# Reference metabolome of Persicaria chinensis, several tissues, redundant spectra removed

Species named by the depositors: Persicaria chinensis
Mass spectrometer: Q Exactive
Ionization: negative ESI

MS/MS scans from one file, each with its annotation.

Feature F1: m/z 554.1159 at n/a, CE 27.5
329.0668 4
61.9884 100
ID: The ion is best explained as C23H24NO15-.

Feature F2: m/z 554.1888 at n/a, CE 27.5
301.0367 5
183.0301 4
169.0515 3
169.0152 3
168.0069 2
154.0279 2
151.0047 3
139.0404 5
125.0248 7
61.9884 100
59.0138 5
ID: Unknown.

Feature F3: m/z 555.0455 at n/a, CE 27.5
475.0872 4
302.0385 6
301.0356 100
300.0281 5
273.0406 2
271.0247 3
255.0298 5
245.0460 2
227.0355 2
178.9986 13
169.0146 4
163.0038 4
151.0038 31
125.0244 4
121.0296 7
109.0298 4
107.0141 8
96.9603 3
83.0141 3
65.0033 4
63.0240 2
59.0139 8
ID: Likely formula C22H20O15S ([M-H]-, ion C22H19O15S-). Likely class: Flavonoids.
Fragment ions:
59.0139: C2H3O2-
65.0033: C4HO-
109.0298: C6H5O2-
121.0296: C7H5O2-
125.0244: C6H5O3-
301.0356: C15H9O7-

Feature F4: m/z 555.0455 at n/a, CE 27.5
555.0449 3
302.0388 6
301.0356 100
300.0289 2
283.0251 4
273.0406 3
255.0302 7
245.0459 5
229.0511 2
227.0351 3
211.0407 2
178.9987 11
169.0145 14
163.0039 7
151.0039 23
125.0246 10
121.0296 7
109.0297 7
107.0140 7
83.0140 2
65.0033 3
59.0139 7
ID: Likely formula C22H20O15S ([M-H]-, ion C22H19O15S-). Likely class: Flavonoids.
Fragment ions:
59.0139: C2H3O2-
109.0297: C6H5O2-
121.0296: C7H5O2-
125.0246: C6H5O3-
169.0145: C7H5O5-
245.0459: C13H9O5-
301.0356: C15H9O7-
555.0449: precursor

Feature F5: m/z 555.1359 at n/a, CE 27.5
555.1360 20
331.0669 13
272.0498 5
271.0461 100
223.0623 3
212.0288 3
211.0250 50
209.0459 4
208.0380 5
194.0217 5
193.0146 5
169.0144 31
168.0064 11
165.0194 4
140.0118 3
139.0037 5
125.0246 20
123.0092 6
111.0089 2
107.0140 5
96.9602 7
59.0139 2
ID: Likely formula C24H28O15 ([M-H]-, ion C24H27O15-).
Fragment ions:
125.0246: C6H5O3-
165.0194: C8H5O4-
168.0064: C7H4O5-•
169.0144: C7H5O5-
193.0146: C9H5O5-
209.0459: C10H9O5-
211.0250: C9H7O6-
271.0461: C11H11O8-
331.0669: C13H15O10-
555.1360: precursor
